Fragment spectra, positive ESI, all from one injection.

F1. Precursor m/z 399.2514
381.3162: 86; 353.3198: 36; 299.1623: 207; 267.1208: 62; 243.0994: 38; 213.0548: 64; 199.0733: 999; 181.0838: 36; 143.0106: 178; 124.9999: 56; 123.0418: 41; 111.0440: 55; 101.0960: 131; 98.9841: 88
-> Level 3: C18H39O7P | [M+H]+ | Tri(butoxyethyl)phosphate or isomer | CCCCOCCOP(=O)(OCCOCCCC)OCCOCCCC. Compound class: Organic acids and derivatives / Organic phosphoric acids and derivatives. tR 13.4 min.
Annotated peaks: 98.9841: H4O4P+ | 101.0960: C6H13O+ | 124.9999: C2H6O4P+ | 143.0106: C2H8O5P+ | 199.0733: C6H16O5P+ | 243.0994: C8H20O6P+ | 299.1623: C12H28O6P+

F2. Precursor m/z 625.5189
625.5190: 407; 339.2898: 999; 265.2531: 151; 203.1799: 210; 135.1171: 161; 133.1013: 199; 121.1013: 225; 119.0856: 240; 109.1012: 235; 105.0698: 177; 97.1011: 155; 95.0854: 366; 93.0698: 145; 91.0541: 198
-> Ion C41H69O4+, likely [M+H-H2O]+ of C41H70O5; structure open. Likely class: Glycerolipids. tR 15.4 min.
Annotated peaks: 91.0541: C7H7+ | 93.0698: C7H9+ | 95.0854: C7H11+ | 97.1011: C7H13+ | 105.0698: C8H9+ | 109.1012: C8H13+ | 119.0856: C9H11+ | 121.1013: C9H13+ | 133.1013: C10H13+ | 135.1171: C10H15+ | 203.1799: C15H23+ | 265.2531: C18H33O+ | 339.2898: C21H39O3+ | 625.5190: C41H69O4+ (precursor)

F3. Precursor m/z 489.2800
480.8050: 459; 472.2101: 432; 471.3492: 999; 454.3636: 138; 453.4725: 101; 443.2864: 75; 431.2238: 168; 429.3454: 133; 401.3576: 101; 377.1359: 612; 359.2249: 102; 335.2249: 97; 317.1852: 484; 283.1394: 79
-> No confident match or formula. tR 11.6 min.

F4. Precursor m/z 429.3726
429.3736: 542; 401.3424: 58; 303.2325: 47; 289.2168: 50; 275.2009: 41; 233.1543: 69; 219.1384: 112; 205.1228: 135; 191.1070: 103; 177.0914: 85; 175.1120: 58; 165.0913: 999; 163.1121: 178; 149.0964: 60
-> Ion formula C29H49O2+; adduct and structure open. Likely class: Prenol lipids. tR 16.0 min.
Annotated peaks: 149.0964: C10H13O+ | 163.1121: C11H15O+ | 165.0913: C10H13O2+ | 175.1120: C12H15O+ | 177.0914: C11H13O2+ | 191.1070: C12H15O2+ | 205.1228: C13H17O2+ | 219.1384: C14H19O2+ | 233.1543: C15H21O2+ | 275.2009: C18H27O2+ | 289.2168: C19H29O2+ | 303.2325: C20H31O2+ | 401.3424: C27H45O2+ | 429.3736: C29H49O2+ (precursor)

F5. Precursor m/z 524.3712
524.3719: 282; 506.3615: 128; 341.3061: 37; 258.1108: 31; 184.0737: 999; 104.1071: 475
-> lysophosphatidylcholine; LPC 18:0; C26H54NO7P; [M+H]+. tR 9.1 min.
Annotated peaks: 104.1071: C5H14NO+ | 184.0737: C5H15NO4P+ | 506.3615: C26H53NO6P+ | 524.3719: C26H55NO7P+ (precursor)

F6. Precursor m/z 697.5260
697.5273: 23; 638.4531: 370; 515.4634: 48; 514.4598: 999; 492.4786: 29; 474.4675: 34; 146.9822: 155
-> [M+Na]+ of SM 32:1;O2, C37H75N2O6P. tR 16.0 min.
Annotated peaks: 146.9822: C2H5NaO4P+ | 638.4531: C34H66NNaO6P+ | 697.5273: C37H75N2NaO6P+ (precursor)

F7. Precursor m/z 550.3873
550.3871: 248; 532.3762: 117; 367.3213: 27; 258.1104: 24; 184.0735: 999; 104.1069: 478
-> lysophosphatidylcholine; LPC 20:1; C28H56NO7P; [M+H]+. tR 9.3 min.
Annotated peaks: 104.1069: C5H14NO+ | 184.0735: C5H15NO4P+ | 532.3762: C28H55NO6P+ | 550.3871: C28H57NO7P+ (precursor)

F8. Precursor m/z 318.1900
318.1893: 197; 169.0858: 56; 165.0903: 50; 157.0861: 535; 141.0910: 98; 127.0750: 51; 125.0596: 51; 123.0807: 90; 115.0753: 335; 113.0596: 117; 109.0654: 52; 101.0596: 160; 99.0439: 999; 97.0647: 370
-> Ion C15H28NO6+, likely [M+NH4]+ of C15H24O6; structure open. tR 11.1 min.
Annotated peaks: 97.0647: C6H9O+ | 99.0439: C5H7O2+ | 101.0596: C5H9O2+ | 109.0654: C7H9O+ | 113.0596: C6H9O2+ | 115.0753: C6H11O2+ | 123.0807: C8H11O+ | 125.0596: C7H9O2+ | 127.0750: C7H11O2+ | 141.0910: C8H13O2+ | 157.0861: C8H13O3+ | 165.0903: C10H13O2+ | 169.0858: C9H13O3+ | 318.1893: C15H28NO6+ (precursor)

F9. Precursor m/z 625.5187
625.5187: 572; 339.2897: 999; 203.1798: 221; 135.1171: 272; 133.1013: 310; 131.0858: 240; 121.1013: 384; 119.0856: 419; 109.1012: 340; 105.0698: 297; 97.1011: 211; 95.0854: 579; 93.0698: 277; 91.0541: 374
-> Ion C41H69O4+, likely [M+H-H2O]+ of C41H70O5; structure open. Likely class: Glycerolipids. tR 15.0 min.
Annotated peaks: 91.0541: C7H7+ | 93.0698: C7H9+ | 95.0854: C7H11+ | 97.1011: C7H13+ | 105.0698: C8H9+ | 109.1012: C8H13+ | 119.0856: C9H11+ | 121.1013: C9H13+ | 131.0858: C10H11+ | 133.1013: C10H13+ | 135.1171: C10H15+ | 203.1798: C15H23+ | 339.2897: C21H39O3+ | 625.5187: C41H69O4+ (precursor)

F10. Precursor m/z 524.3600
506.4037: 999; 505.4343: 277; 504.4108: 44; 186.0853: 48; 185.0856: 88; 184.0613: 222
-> No confident match or formula. tR 7.8 min.

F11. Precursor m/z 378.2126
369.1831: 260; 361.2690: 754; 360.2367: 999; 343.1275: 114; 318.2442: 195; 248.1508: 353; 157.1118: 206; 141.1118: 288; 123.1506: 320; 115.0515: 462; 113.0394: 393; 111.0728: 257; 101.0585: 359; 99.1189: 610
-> No confident match or formula. tR 16.3 min.

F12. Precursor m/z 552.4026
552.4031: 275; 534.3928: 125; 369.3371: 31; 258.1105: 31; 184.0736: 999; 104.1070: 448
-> LPC 20:0, C28H58NO7P, [M+H]+; lysophosphatidylcholine by its class-specific fragments. tR 11.1 min.
Annotated peaks: 104.1070: C5H14NO+ | 184.0736: C5H15NO4P+ | 534.3928: C28H57NO6P+ | 552.4031: C28H59NO7P+ (precursor)

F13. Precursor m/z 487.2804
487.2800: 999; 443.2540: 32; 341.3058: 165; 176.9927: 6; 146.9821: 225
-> Ion C23H45NaO7P+, likely [M+Na]+ of C23H45O7P; structure open. Likely class: Glycerophospholipids. tR 9.2 min.
Annotated peaks: 146.9821: C2H5NaO4P+ | 341.3058: C21H41O3+ | 487.2800: C23H45NaO7P+ (precursor)
Ranked candidates for C23H45O7P [M+Na]+: CCCCCCCCCCCCCCCCCC(=O)OCC(O)COP1(=O)OCCO1 (in silico) (0.19) | something else (0.81)

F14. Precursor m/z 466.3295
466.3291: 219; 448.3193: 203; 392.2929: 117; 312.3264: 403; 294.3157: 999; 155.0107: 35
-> Ion C23H49NO6P+, likely [M+H]+ of C23H48NO6P; structure open. Likely class: Glycerophospholipids. tR 10.3 min.
Annotated peaks: 294.3157: C20H40N+ | 312.3264: C20H42NO+ | 392.2929: C20H43NO4P+ | 448.3193: C23H47NO5P+ | 466.3291: C23H49NO6P+ (precursor)

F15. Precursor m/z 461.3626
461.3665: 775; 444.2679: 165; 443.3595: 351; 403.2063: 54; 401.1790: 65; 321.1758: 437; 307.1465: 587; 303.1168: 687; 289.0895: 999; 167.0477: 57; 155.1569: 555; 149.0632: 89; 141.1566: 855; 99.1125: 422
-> No annotation. tR 16.2 min.

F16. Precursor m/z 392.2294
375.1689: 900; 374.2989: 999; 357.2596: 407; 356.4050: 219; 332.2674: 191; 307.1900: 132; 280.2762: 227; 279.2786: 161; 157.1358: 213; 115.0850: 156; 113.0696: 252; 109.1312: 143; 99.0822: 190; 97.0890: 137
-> Not annotated. tR 9.5 min.

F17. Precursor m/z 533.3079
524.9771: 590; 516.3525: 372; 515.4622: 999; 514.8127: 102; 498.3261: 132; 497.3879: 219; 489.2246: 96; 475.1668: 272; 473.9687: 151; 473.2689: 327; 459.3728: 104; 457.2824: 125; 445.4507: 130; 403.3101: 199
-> Unknown. tR 14.1 min.

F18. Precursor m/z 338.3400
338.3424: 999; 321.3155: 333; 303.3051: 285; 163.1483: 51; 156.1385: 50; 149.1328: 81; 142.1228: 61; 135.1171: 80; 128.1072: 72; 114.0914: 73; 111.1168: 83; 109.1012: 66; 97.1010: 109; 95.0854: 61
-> Lipid FA 22:1 amide (C22H43NO, [M+H]+), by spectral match. Class: fatty acid amide. tR 13.9 min.
Annotated peaks: 97.1010: C7H13+ | 109.1012: C8H13+ | 111.1168: C8H15+ | 114.0914: C6H12NO+ | 128.1072: C7H14NO+ | 135.1171: C10H15+ | 142.1228: C8H16NO+ | 149.1328: C11H17+ | 156.1385: C9H18NO+ | 163.1483: C12H19+ | 303.3051: C22H39+ | 321.3155: C22H41O+ | 338.3424: C22H44NO+ (precursor)

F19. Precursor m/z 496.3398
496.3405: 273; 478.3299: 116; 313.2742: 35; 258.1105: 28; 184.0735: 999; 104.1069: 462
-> Lipid: LPC 16:0 (C24H50NO7P, [M+H]+). The spectrum gives chain length, not branching or attachment site. tR 7.6 min.
Annotated peaks: 104.1069: C5H14NO+ | 184.0735: C5H15NO4P+ | 478.3299: C24H49NO6P+ | 496.3405: C24H51NO7P+ (precursor)

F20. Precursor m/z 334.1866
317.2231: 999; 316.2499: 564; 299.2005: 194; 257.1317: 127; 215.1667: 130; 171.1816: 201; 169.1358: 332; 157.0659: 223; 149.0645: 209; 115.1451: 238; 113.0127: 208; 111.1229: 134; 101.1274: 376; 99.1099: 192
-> No annotation. tR 9.7 min.

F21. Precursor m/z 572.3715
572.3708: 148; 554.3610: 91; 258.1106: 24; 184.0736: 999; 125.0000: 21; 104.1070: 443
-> [M+H]+ of LPC 22:4, C30H54NO7P (rule-based lipid annotation). The chain is known only by its carbons and double bonds. tR 7.8 min.
Annotated peaks: 104.1070: C5H14NO+ | 184.0736: C5H15NO4P+ | 554.3610: C30H53NO6P+ | 572.3708: C30H55NO7P+ (precursor)

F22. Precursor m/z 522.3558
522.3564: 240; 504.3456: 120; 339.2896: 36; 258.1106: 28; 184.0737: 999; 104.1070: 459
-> Level 3: LPC 18:1 | C26H52NO7P | [M+H]+. The chain is known only by its carbons and double bonds. tR 7.8 min.
Annotated peaks: 104.1070: C5H14NO+ | 184.0737: C5H15NO4P+ | 504.3456: C26H51NO6P+ | 522.3564: C26H53NO7P+ (precursor)

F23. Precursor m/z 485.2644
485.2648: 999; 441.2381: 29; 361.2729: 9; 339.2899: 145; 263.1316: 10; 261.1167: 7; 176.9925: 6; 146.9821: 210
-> Ion C23H43NaO7P+, likely [M+Na]+ of C23H43O7P; structure open. Likely class: Glycerophospholipids. tR 7.9 min.
Annotated peaks: 146.9821: C2H5NaO4P+ | 339.2899: C21H39O3+ | 361.2729: C21H38NaO3+ | 485.2648: C23H43NaO7P+ (precursor)
Ranked candidates for C23H43O7P [M+Na]+: CCCCCCCCC=CCCCCCCCC(=O)OCC(O)COP1(=O)OCCO1 (in silico) (0.17) | C=COP(=O)(O)OCC(O)COC(=O)CCCCCCCC=CCCCCCCCC (in silico) (0.03) | something else (0.80)

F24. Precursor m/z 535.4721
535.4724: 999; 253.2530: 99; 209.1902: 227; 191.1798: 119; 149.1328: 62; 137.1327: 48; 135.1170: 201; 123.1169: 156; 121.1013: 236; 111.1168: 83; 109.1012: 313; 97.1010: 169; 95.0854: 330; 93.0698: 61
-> Ion formula C34H63O4+; adduct and structure open. Likely class: Glycerolipids. tR 13.7 min.
Annotated peaks: 93.0698: C7H9+ | 95.0854: C7H11+ | 97.1010: C7H13+ | 109.1012: C8H13+ | 111.1168: C8H15+ | 121.1013: C9H13+ | 123.1169: C9H15+ | 135.1170: C10H15+ | 137.1327: C10H17+ | 149.1328: C11H17+ | 191.1798: C14H23+ | 209.1902: C14H25O+ | 253.2530: C17H33O+ | 535.4724: C34H63O4+ (precursor)

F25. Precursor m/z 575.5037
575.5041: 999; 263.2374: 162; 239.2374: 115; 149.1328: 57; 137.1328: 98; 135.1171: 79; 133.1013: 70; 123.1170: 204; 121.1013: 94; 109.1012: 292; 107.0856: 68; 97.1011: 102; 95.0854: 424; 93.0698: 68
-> Ion formula C37H67O4+; adduct and structure open. Likely class: Glycerolipids. tR 15.0 min.
Annotated peaks: 93.0698: C7H9+ | 95.0854: C7H11+ | 97.1011: C7H13+ | 107.0856: C8H11+ | 109.1012: C8H13+ | 121.1013: C9H13+ | 123.1170: C9H15+ | 133.1013: C10H13+ | 135.1171: C10H15+ | 137.1328: C10H17+ | 149.1328: C11H17+ | 239.2374: C16H31O+ | 263.2374: C18H31O+ | 575.5041: C37H67O4+ (precursor)

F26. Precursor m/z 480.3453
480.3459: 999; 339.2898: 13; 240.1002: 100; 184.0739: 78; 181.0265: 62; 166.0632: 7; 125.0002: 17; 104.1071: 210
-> Ion C24H51NO6P+, likely [M+H]+ of C24H50NO6P; structure open. Likely class: Glycerophospholipids. tR 8.2 min.
Annotated peaks: 104.1071: C5H14NO+ | 125.0002: C2H6O4P+ | 181.0265: C5H10O5P+ | 184.0739: C5H15NO4P+ | 240.1002: C8H19NO5P+ | 339.2898: C21H39O3+ | 480.3459: C24H51NO6P+ (precursor)

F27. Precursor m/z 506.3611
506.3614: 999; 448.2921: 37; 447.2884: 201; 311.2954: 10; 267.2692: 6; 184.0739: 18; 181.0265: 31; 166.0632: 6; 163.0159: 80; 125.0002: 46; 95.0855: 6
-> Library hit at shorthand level: LPC O-18:2 | C26H52NO6P | [M+H]+. Double-bond position and branching are not determined. Class: ether lysophosphatidylcholine. tR 9.2 min.
Annotated peaks: 125.0002: C2H6O4P+ | 163.0159: C5H8O4P+ | 181.0265: C5H10O5P+ | 184.0739: C5H15NO4P+ | 447.2884: C23H44O6P+ | 506.3614: C26H53NO6P+ (precursor)

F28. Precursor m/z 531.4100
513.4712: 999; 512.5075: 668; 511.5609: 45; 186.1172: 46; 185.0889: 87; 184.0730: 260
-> Unassigned. tR 7.8 min.

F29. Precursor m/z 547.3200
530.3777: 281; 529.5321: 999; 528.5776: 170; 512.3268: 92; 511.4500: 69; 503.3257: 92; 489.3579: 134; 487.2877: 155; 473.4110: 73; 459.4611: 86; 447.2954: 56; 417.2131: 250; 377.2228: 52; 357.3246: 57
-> No annotation. tR 11.8 min.

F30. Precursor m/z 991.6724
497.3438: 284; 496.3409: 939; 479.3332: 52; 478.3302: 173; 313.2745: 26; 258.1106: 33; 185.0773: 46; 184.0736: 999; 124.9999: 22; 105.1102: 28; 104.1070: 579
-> Ion formula C48H101N2O14P2+; adduct and structure open. Likely class: Glycerophospholipids. tR 7.6 min.
Annotated peaks: 104.1070: C5H14NO+ | 184.0736: C5H15NO4P+

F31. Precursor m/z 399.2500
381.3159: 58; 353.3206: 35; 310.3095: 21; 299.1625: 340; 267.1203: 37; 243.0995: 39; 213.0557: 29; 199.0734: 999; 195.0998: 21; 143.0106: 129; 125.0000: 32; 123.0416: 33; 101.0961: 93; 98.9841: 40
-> [M+H]+ of C18H39O7P. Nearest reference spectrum Tri(butoxyethyl)phosphate, CCCCOCCOP(=O)(OCCOCCCC)OCCOCCCC; the fit is partial, so an isomer is as likely. Belongs to Organic phosphoric acids and derivatives. tR 10.2 min.
Annotated peaks: 98.9841: H4O4P+ | 101.0961: C6H13O+ | 125.0000: C2H6O4P+ | 143.0106: C2H8O5P+ | 199.0734: C6H16O5P+ | 243.0995: C8H20O6P+ | 299.1625: C12H28O6P+

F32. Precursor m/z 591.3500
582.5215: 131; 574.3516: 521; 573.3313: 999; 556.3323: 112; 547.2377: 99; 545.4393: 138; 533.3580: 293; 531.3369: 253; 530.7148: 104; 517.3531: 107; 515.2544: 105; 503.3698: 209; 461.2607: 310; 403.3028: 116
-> Unknown. tR 12.2 min.

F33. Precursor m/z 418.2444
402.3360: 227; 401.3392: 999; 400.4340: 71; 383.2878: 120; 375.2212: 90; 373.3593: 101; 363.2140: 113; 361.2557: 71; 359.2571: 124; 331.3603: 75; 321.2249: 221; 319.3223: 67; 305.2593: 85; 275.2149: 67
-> Unassigned. tR 9.8 min.

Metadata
Organism: Homo sapiens
MS platform: LTQ Velos ETD
Clinical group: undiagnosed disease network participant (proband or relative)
Material: blood plasma
Method: LC-MS/MS lipidomics, positive mode
Dataset: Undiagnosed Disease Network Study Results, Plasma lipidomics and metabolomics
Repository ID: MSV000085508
